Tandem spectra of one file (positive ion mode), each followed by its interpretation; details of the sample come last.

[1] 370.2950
big peaks (>30%): 85.0284 [C4H5O2+] 370.2950 [C21H40NO4+ (precursor)]
mid-size peaks (5-30%): 60.0811 [C3H10N+]
small peaks (<5%): 311.2219 [C18H31O4+ (C3H9N lost)] 81.0700 67.0544 95.0855 93.0700 69.0700 144.1020
Interpretation: CAR 14:1, C21H39NO4, [M+H]+; acylcarnitine by its class-specific fragments. The chain is known only by its carbons and double bonds. RT 167 s.

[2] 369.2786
big peaks (>30%): 369.2786 [C25H37O2+ (precursor)]
mid-size peaks (5-30%): 81.0699 [C6H9+] 105.0699 [C8H9+] 119.0855 [C9H11+] 95.0855 [C7H11+] 107.0855 [C8H11+] 145.1012 [C11H13+] 159.1168 [C12H15+] 93.0699 [C7H9+] 133.1012 [C10H13+]
Interpretation: The ion is C25H37O2+. Likely class: Steroids and steroid derivatives. Confidence 0.99. RT 170 s.

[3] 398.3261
big peaks (>30%): 85.0285 [C4H5O2+] 398.3264 [C23H44NO4+ (precursor)]
mid-size peaks (5-30%): 60.0811 [C3H10N+]
small peaks (<5%): 339.2532 144.1020 57.0338 81.0700 69.0700 83.0856 55.0546
Interpretation: The ion is C23H44NO4+. Likely class: Fatty Acyls. Confidence 1.00. RT 172 s.

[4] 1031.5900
big peaks (>30%): 462.2663 [C26H40NO4S+] 126.0217 [C2H8NO3S+] 480.2767 337.2517
mid-size peaks (5-30%): 209.1321 319.2413 227.1428 [C16H19O+] 159.1165 [C12H15+] 199.1478 [C15H19+] 498.2874
Interpretation: The ion is C52H91N2O14S2+. Likely class: Steroids and steroid derivatives. Confidence 1.00. RT 170 s.
Possible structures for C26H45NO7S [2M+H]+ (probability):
- taurohyocholic acid, CC(CCC(=O)NCCS(=O)(=O)O)C1CCC2C3C(O)C(O)C4CC(O)CCC4(C)C3CCC12C 0.30
- other 0.70

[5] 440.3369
big peaks (>30%): 369.2788 [C25H37O2+ (H9NO3 lost)] 387.2894 [C25H39O3+ (2 H2O + NH3 lost)] 85.0284 [C4H5O2+] 299.2581 [C18H35O3+ (C7H11NO2 lost)]
mid-size peaks (5-30%): 440.3368 [C25H46NO5+ (precursor)] 70.0652 [C4H8N+] 95.0856 [C7H11+] 81.0699 [C6H9+] 107.0856 [C8H11+] 119.0856 [C9H11+]
Interpretation: [M+H]+ of CAR 18:2;O, C25H45NO5 (rule-based lipid annotation). RT 171 s.

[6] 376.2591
big peaks (>30%): 376.2589 [C21H34N3O3+ (precursor)] 57.0702 [C4H9+]
mid-size peaks (5-30%): 302.1860 [C17H24N3O2+ (C4H10O lost)] 209.1284 [C11H17N2O2+ (C10H17NO lost)] 292.2018 [C16H26N3O2+ (C5H8O lost)] 293.1858 [C16H25N2O3+ (C5H9N lost)] 275.1753 [C16H23N2O2+ (C5H11NO lost)] 125.0709 [C6H9N2O+]
small peaks (<5%): 126.0549 [C6H8NO2+] 218.1287 [C12H16N3O+ (C9H18O2 lost)]
Interpretation: The ion is C21H34N3O3+. Likely class: Benzene and substituted derivatives. Confidence 0.97. RT 167 s.

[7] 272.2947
big peaks (>30%): 272.2950 [C17H38NO+ (precursor)]
mid-size peaks (5-30%): 57.0702 [C4H9+] 62.0603 [C2H8NO+] 71.0857 [C5H11+]
small peaks (<5%): 85.1012 [C6H13+ (C11H25NO lost)] 254.2843 [C17H36N+ (H2O lost)]
Interpretation: Likely formula C17H37NO ([M+H]+, ion C17H38NO+). Confidence 0.99. RT 169 s.
Possible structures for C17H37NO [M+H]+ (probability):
- CCCCCCCCCCCCCC(C)NCCO (in silico) 0.12
- 2-pentadecoxyethanamine, CCCCCCCCCCCCCCCOCCN 0.10
- other 0.78

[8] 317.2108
big peaks (>30%): 299.2007 [C20H27O2+ (H2O lost)] 317.2113 [C20H29O3+ (precursor)] 67.0544 [C5H7+] 215.1431 [C15H19O+ (C5H10O2 lost)] 159.0805 [C11H11O+ (C9H18O2 lost)] 91.0542 [C7H7+] 117.0699 [C9H9+] 81.0700 [C6H9+] 131.0856 [C10H11+ (C10H18O3 lost)] 105.0699 [C8H9+]
Interpretation: The ion is C20H29O3+. Confidence 1.00. RT 165 s.
Possible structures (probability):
- 15-deoxy-PGJ2, CCCCCC=CC=C1C(=O)C=CC1CC=CCCCC(=O)O as [M+H]+ 0.30
- delta-12-PGJ2 (LMFA03010020), CCCCCC(O)CC=C1C(=O)C=CC1CC=CCCCC(=O)O as [M+H-H2O]+ 0.11
- 15-deoxy-Delta(12,14)-prostaglandin A2, CCCCCC=CC=C1C=CC(=O)C1CC=CCCCC(=O)O as [M+H]+ 0.09
- other 0.50

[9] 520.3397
big peaks (>30%): 184.0733 [C5H15NO4P+] 104.1069 [C5H14NO+] 86.0964 [C5H12N+]
mid-size peaks (5-30%): 124.9998 [C2H6O4P+] 520.3398 [C26H51NO7P+ (precursor)] 60.0810 [C3H10N+] 71.0730
small peaks (<5%): 502.3293 [C26H49NO6P+ (H2O lost)] 98.9841 67.0543
Interpretation: lysophosphatidylcholine; LPC 18:2; C26H50NO7P; [M+H]+. RT 172 s.

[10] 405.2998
big peaks (>30%): 369.2789 [C25H37O2+ (2 H2O lost)]
mid-size peaks (5-30%): 105.0700 [C8H9+] 387.2897 [C25H39O3+ (H2O lost)] 213.1639 [C16H21+ (C9H20O4 lost)] 95.0856 [C7H11+] 81.0700 [C6H9+] 159.1170 [C12H15+] 133.1013 [C10H13+] 119.0856 [C9H11+] 145.1012 [C11H13+]
Interpretation: The ion is C25H41O4+. Likely class: Steroids and steroid derivatives. Confidence 1.00. RT 171 s.

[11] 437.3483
big peaks (>30%): 437.3485 [C24H45N4O3+ (precursor)] 70.0652 [C4H8N+]
mid-size peaks (5-30%): 158.0925 [C6H12N3O2+] 116.0706 [C5H10NO2+] 376.2593 112.0869 [C5H10N3+] 175.1191 [C6H15N4O2+] 67.0544 [C5H7+] 81.0699 [C6H9+] 60.0559
Interpretation: FA 18:2 amide of arginine, C24H44N4O3, [M+H]+ (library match). (N-acyl amide). RT 169 s.

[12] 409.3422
big peaks (>30%): 84.0808 [C5H10N+] 409.3432 [C24H45N2O3+ (precursor)]
mid-size peaks (5-30%): 129.1023 [C6H13N2O+] 130.0864 [C6H12NO2+] 147.1128 [C6H15N2O2+] 67.0544 [C5H7+] 81.0700 [C6H9+]
small peaks (<5%): 95.0856 [C7H11+] 112.9998 169.0260
Interpretation: Likely formula C24H44N2O3 ([M+H]+, ion C24H45N2O3+). Likely class: Carboxylic acids and derivatives. Confidence 0.97. RT 168 s.

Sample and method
Organism: Mus musculus
Acquired on: Q Exactive
Preparation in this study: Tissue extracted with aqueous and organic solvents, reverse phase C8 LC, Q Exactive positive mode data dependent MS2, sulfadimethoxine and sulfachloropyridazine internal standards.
Time: 89 days post infection
Distance from anus: 25 cm
Setting: jejunum
Method: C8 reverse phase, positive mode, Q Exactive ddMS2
Treatment: Trypanosoma cruzi infection
Material: small intestine tissue
Health: Chagas disease
Title: Mice GIMap Small-Intestine Positive
